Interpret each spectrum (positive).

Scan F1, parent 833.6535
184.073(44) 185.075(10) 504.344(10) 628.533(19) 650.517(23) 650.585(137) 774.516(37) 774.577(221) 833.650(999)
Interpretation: Lipid SM 42:3;O2 (C47H91N2O6P, [M+Na]+); chains and positions are not fixed. Confidence 0.92. Eluted at 456 s.
Fragment ions: 774.577 = C44H82NNaO6P+ (C3H9N lost); 833.650 = precursor

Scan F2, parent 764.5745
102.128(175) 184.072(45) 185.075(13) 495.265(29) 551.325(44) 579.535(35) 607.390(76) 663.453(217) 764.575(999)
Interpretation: No confident match or formula. Eluted at 458 s.

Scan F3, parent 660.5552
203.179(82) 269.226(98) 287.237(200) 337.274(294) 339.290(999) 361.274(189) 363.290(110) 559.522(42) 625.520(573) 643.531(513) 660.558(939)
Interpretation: Level 3: DG 38:5 | C41H70O5 | [M+NH4]+. Eluted at 460 s.
Fragment ions: 203.179 = C15H23+; 269.226 = C20H29+; 287.237 = C20H31O+; 337.274 = C21H37O3+; 339.290 = C21H39O3+; 361.274 = C23H37O3+; 363.290 = C23H39O3+; 625.520 = C41H69O4+ (H2O + NH3 lost); 643.531 = C41H71O5+ (NH3 lost); 660.558 = precursor

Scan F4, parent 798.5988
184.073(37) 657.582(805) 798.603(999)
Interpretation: [M+H]+ of PE 40:3, C45H84NO8P (rule-based lipid annotation). Only the total of carbons and double bonds is known. Eluted at 460 s.
Fragment ions: 657.582 = C43H77O4+; 798.603 = precursor

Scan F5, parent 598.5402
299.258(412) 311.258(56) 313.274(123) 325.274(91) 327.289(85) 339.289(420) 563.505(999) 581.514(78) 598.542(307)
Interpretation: diacylglycerol; DG 15:0_18:1; C36H68O5; [M+NH4]+. Double-bond positions are not determined. Eluted at 461 s.
Fragment ions: 299.258 = C18H35O3+; 311.258 = C19H35O3+; 313.274 = C19H37O3+; 325.274 = C20H37O3+; 327.289 = C20H39O3+; 339.289 = C21H39O3+; 563.505 = C36H67O4+ (H2O + NH3 lost); 581.514 = C36H69O5+ (NH3 lost); 598.542 = precursor

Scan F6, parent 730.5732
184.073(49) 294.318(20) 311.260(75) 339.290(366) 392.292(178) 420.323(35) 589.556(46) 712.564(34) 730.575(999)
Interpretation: The ion is C41H81NO7P+. Class: Glycerophospholipids. Confidence 1.00. Eluted at 465 s.
Fragment ions: 184.073 = C5H15NO4P+; 311.260 = C22H33N+•; 339.290 = C21H39O3+; 420.323 = C22H47NO4P+; 589.556 = C39H73O3+; 712.564 = C41H79NO6P+ (H2O lost); 730.575 = precursor

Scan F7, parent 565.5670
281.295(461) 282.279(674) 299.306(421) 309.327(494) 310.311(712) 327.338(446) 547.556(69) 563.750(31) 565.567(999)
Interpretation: The ion is C36H73N2O2+. Class: Fatty Acyls. Confidence 1.00. Eluted at 480 s.
Fragment ions: 281.295 = C18H37N2+; 282.279 = C18H36NO+; 299.306 = C18H39N2O+; 309.327 = C20H41N2+; 310.311 = C20H40NO+; 327.338 = C20H43N2O+; 547.556 = C36H71N2O+ (H2O lost); 565.567 = precursor

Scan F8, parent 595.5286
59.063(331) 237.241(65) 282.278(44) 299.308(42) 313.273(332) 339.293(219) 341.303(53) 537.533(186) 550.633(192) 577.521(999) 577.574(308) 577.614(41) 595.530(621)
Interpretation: C37H71O5+; most likely C37H70O5 as [M+H]+. No structure assigned. Class: Glycerolipids. Confidence 0.95. Eluted at 482 s.
Fragment ions: 313.273 = C19H37O3+; 341.303 = C21H41O3+; 577.521 = C37H69O4+ (H2O lost); 595.530 = precursor

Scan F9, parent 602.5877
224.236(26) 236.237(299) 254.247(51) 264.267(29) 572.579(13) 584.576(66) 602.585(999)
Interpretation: The ion is C40H76NO2+. Class: Sphingolipids. Confidence 0.99. Eluted at 482 s.
Fragment ions: 224.236 = C15H30N+; 236.237 = C16H30N+; 254.247 = C16H32NO+; 264.267 = C18H34N+; 572.579 = C39H74NO+ (CH2O lost); 584.576 = C40H74NO+ (H2O lost); 602.585 = precursor

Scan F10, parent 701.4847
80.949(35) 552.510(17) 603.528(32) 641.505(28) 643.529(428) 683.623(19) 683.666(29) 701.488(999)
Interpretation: Not annotated. Eluted at 486 s.

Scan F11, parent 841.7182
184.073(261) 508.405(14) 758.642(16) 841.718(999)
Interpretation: Level 3: SM 44:2;O2 | C49H97N2O6P | [M+H]+. Eluted at 488 s.
Fragment ions: 184.073 = C5H15NO4P+; 758.642 = C44H89NO6P+ (C5H9N lost); 841.718 = precursor

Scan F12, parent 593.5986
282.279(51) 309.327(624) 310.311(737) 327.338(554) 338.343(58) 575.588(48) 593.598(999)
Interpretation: The ion is C38H77N2O2+. Confidence 1.00. Eluted at 493 s.
Fragment ions: 282.279 = C18H36NO+; 309.327 = C20H41N2+; 310.311 = C20H40NO+; 327.338 = C20H43N2O+; 338.343 = C22H44NO+; 575.588 = C38H75N2O+ (H2O lost); 593.598 = precursor

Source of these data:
Source: Homo sapiens
Material: cells
Dose: 200 uM
Treatment: oleic acid
Medium: delipidated serum DMEM
Time: 24 h
Strain: Huh7 Lok cell line
Method: QTOF positive mode
Genotype: GCKR wild type overexpression
Title: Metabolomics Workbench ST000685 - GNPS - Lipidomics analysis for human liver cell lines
